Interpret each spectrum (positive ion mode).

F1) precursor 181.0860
strong (>30%): 121.0650 [C8H9O+ (loss of C2H4O2)] 135.0807 [C9H11O+ (loss of CH2O2)] 137.0600 [C8H9O2+ (loss of C2H4O)] 139.0756 [C8H11O2+ (loss of C2H2O)] 163.0756 [C10H11O2+ (loss of H2O)] 181.0858 [C10H13O3+ precursor]
medium (5-30%): 56.9654 67.0547 [C5H7+ (loss of C5H6O3)] 71.0495 [C4H7O+ (loss of C6H6O2)] 79.0546 [C6H7+ (loss of C4H6O3)] 83.0858 [C6H11+ (loss of C4H2O3)] 85.0286 [C4H5O2+ (loss of C6H8O)] 91.0547 [C7H7+ (loss of C3H6O3)] 93.0701 [C7H9+ (loss of C3H4O3)] 95.0491 [C6H7O+ (loss of C4H6O2)] 99.0442 [C5H7O2+ (loss of C5H6O)] 107.0494 [C7H7O+ (loss of C3H6O2)] 107.0857 [C8H11+ (loss of C2H2O3)] 109.0652 [C7H9O+ (loss of C3H4O2)] 111.0807 [C7H11O+ (loss of C3H2O2)] 119.0494 [C8H7O+ (loss of C2H6O2)] 123.0444 [C7H7O2+ (loss of C3H6O)] 131.0494 [C9H7O+ (loss of CH6O2)] 135.0441 [C8H7O2+ (loss of C2H6O)] 138.0636 151.0758 [C9H11O2+ (loss of CH2O)] 153.0549 [C8H9O3+ (loss of C2H4)] 164.0709
Result: Composition C10H13O3+; not identified further. RT = 36 s

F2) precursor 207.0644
strong (>30%): 123.0443 [C7H7O2+ (loss of C4H4O2)] 161.0600 [C10H9O2+ (loss of CH2O2)] 207.0646 [C11H11O4+ precursor]
medium (5-30%): 55.0184 [C3H3O+ (loss of C8H8O3)] 56.9654 59.0497 [C3H7O+ (loss of C8H4O3)] 87.0442 [C4H7O2+ (loss of C7H4O2)] 95.0494 [C6H7O+ (loss of C5H4O3)] 97.0650 111.0804 119.0854 [C9H11+ (loss of C2O4)] 122.0967 133.0651 [C9H9O+ (loss of C2H2O3)] 143.0495 [C10H7O+ (loss of CH2O2 + H2O)] 146.0606 147.0442 [C9H7O2+ (loss of C2H4O2)] 149.0602 [C9H9O2+ (loss of C2H2O2)] 149.0964 153.0911 159.0331 161.0966 162.0632 165.0552 [C9H9O3+ (loss of C2H2O)] 171.1023 177.0551 [C10H9O3+ (loss of CH2O)] 178.0493 179.0706 [C10H11O3+ (loss of CO)] 189.0558 [C11H9O3+ (loss of H2O)]
Result: Ion formula probably C11H11O4+. RT = 39 s

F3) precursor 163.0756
strong (>30%): 105.0337 [C7H5O+ (loss of C3H6O)] 139.9824
medium (5-30%): 80.9454 106.0371 116.9663 163.0757 [C10H11O2+ precursor]
weak (<5%): 56.9654 69.0340 73.0288 81.0702 84.9600 85.0287 [C4H5O2+ (loss of C6H6)] 85.0650 95.0492 98.9558 117.9663 131.0497 135.0804 138.9859 140.9821 146.0604
Result: Composition C10H11O2+; not identified further. RT = 31 s.
Structure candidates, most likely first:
  Benzoylacetone, CC(=O)CC(=O)c1ccccc1 as [M+H]+, p=0.30
  2-hydroxypropyl benzoate, CC(O)COC(=O)c1ccccc1 as [M+H-H2O]+, p=0.04
  other, p=0.66

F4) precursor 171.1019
strong (>30%): 81.0702 [C6H9+ (loss of C3H6O3)] 95.0493 [C6H7O+ (loss of C3H8O2)] 97.0650 [C6H9O+ (loss of C3H6O2)] 111.0443 [C6H7O2+ (loss of C3H8O)] 124.0760 125.0600 [C7H9O2+ (loss of C2H6O)] 139.0392 143.1070 [C8H15O2+ (loss of CO)]
medium (5-30%): 55.0548 [C4H7+ (loss of C5H8O3)] 69.0339 [C4H5O+ (loss of C5H10O2)] 69.0703 [C5H9+ (loss of C4H6O3)] 71.0495 [C4H7O+ (loss of C5H8O2)] 72.0448 79.0546 [C6H7+ (loss of C3H8O3)] 81.0337 [C5H5O+ (loss of C4H10O2)] 83.0494 [C5H7O+ (loss of C4H8O2)] 87.0443 [C4H7O2+ (loss of C5H8O)] 89.0711 107.0494 [C7H7O+ (loss of C2H8O2)] 107.0857 [C8H11+ (loss of CH2O2 + H2O)] 109.0650 [C7H9O+ (loss of C2H6O2)] 111.0807 [C7H11O+ (loss of C2H4O2)] 125.0963 144.0295 148.9773 153.0548 153.0913 [C9H13O2+ (loss of H2O)] 171.1012 [C9H15O3+ precursor]
Result: Likely formula C9H14O3 ([M+H]+, ion C9H15O3+). RT = 30 s

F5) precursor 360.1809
strong (>30%): 105.0338 [C7H5O+] 163.0757 [C10H11O2+ (loss of C10H15NO3)]
medium (5-30%): 127.0394 [C6H7O3+] 129.0183 [C5H5O4+] 145.0500 [C6H9O4+] 149.0604 [C9H9O2+] 164.0791 185.0814 [C9H13O4+ (loss of C11H13NO)] 245.0334
weak (<5%): 56.9650 85.0286 [C4H5O2+] 99.0443 123.0445 140.0678 167.0700 197.0810 [C10H13O4+ (loss of C10H13NO)] 203.0224 233.0701 260.1139 333.0194
Result: Likely formula C20H22O5 ([M+NH4]+, ion C20H26NO5+). Class: Benzene and substituted derivatives. RT = 45 s.
Structure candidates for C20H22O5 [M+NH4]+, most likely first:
  Di(propylene glycol) dibenzoate, CC(COCC(C)OC(=O)c1ccccc1)OC(=O)c1ccccc1, p=0.30
  2-(2-benzoyloxypropoxy)propyl benzoate, CC(COC(=O)c1ccccc1)OCC(C)OC(=O)c1ccccc1, p=0.14
  3-(3-benzoyloxypropoxy)propyl benzoate, O=C(OCCCOCCCOC(=O)c1ccccc1)c1ccccc1, p=0.08
  2-(1-benzoyloxypropan-2-yloxy)propyl benzoate, CC(COC(=O)c1ccccc1)OC(C)COC(=O)c1ccccc1, p=0.07
  other, p=0.41

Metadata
Organism or sample type: Homo sapiens
Instrument: Q Exactive
Study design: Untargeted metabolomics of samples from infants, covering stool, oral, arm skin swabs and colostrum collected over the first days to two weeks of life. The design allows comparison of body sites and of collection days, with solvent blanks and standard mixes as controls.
Sample: material: arm skin swab; time: day 3; method: C18 reverse phase, positive ESI, Q Exactive; extract: ethanol-water (9:1)
